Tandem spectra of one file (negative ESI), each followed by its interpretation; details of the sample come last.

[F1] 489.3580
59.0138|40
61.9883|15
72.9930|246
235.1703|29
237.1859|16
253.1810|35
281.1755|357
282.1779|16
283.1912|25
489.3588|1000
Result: Ion formula probably C30H49O5-. Confidence 0.58. CE 27.5.
Peaks: 59.0138 C2H3O2- | 72.9930 C2HO3- | 235.1703 C15H23O2- | 237.1859 C15H25O2- | 253.1810 C15H25O3- | 281.1755 C16H25O4- | 283.1912 C16H27O4- | 489.3588 precursor

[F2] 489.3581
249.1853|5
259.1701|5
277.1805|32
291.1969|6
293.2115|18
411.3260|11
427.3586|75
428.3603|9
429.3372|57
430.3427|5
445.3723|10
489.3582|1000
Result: The ion is C30H49O5-. Confidence 0.96. CE 27.5.
Peaks: 259.1701 C17H23O2- | 277.1805 C17H25O3- | 291.1969 C18H27O3- (loss of C12H22O2) | 427.3586 C29H47O2- (loss of CH2O3) | 429.3372 C28H45O3- (loss of C2H4O2) | 489.3582 precursor

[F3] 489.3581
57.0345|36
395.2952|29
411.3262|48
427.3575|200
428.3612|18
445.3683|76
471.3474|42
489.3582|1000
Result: The ion is C30H49O5-. Confidence 0.97. CE 27.5.
Peaks: 57.0345 C3H5O- | 395.2952 C27H39O2- (loss of C3H10O3) | 411.3262 C28H43O2- (loss of C2H6O3) | 427.3575 C29H47O2- (loss of CH2O3) | 445.3683 C29H49O3- (loss of CO2) | 471.3474 C30H47O4- (loss of H2O) | 489.3582 precursor

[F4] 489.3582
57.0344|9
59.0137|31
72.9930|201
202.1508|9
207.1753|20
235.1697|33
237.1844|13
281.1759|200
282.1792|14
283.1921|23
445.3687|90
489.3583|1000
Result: Ion formula probably C30H49O5-. Confidence 0.58. CE 27.5.
Peaks: 57.0344 C3H5O- | 59.0137 C2H3O2- | 72.9930 C2HO3- | 207.1753 C14H23O- | 281.1759 C16H25O4- | 283.1921 C16H27O4- | 445.3687 C29H49O3- (loss of CO2) | 489.3583 precursor

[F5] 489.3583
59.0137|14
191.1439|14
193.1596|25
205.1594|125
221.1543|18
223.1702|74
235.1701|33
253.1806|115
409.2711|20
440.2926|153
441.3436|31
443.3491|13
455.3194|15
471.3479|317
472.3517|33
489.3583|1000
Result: The ion is C30H49O5-. Confidence 0.99. CE 27.5.
Peaks: 59.0137 C2H3O2- | 191.1439 C13H19O- | 193.1596 C13H21O- | 205.1594 C14H21O- | 221.1543 C14H21O2- | 223.1702 C14H23O2- | 235.1701 C15H23O2- | 253.1806 C15H25O3- | 455.3194 C29H43O4- (loss of CH6O) | 471.3479 C30H47O4- (loss of H2O) | 489.3583 precursor

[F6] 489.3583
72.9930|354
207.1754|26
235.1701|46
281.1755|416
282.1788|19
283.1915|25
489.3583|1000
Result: Ion formula probably C30H49O5-. Confidence 0.58. CE 27.5.
Peaks: 72.9930 C2HO3- | 207.1754 C14H23O- | 235.1701 C15H23O2- | 281.1755 C16H25O4- | 283.1915 C16H27O4- | 489.3583 precursor

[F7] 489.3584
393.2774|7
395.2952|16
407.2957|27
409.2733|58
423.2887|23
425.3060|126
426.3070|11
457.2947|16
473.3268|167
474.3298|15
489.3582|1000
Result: The ion is C30H49O5-. Confidence 0.95. CE 27.5.
Peaks: 395.2952 C27H39O2- (loss of C3H10O3) | 407.2957 C28H39O2- (loss of C2H10O3) | 425.3060 C28H41O3- (loss of C2H8O2) | 473.3268 C29H45O5- (loss of CH4) | 489.3582 precursor

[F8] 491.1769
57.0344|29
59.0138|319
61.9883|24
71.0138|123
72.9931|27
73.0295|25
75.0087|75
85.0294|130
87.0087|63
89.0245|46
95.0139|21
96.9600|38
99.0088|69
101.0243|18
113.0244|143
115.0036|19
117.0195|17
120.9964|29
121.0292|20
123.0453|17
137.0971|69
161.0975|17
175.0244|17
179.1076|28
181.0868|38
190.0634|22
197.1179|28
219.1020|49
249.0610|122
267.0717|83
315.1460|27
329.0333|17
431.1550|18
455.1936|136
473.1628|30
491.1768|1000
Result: C21H31O13-; most likely C21H32O13 as [M-H]-. No structure assigned. Confidence 0.97. CE 27.5.
Peaks: 57.0344 C3H5O- | 59.0138 C2H3O2- | 71.0138 C3H3O2- | 72.9931 C2HO3- | 73.0295 C3H5O2- | 75.0087 C2H3O3- | 85.0294 C4H5O2- | 87.0087 C3H3O3- | 89.0245 C3H5O3- | 95.0139 C5H3O2- | 99.0088 C4H3O3- | 101.0243 C4H5O3- | 113.0244 C5H5O3- | 115.0036 C4H3O4- | 117.0195 C4H5O4- | 121.0292 C7H5O2- | 123.0453 C7H7O2- | 137.0971 C9H13O- | 161.0975 C11H13O- | 175.0244 C6H7O6- | 179.1076 C11H15O2- | 181.0868 C10H13O3- | 197.1179 C11H17O3- | 267.0717 C9H15O9- | 315.1460 C15H23O7- (loss of C6H8O6) | 491.1768 precursor

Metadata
Study organism: Camellia sinensis
Instrument: Q Exactive
Title: Reference metabolome of Camellia sinensis, several tissues, redundant spectra removed
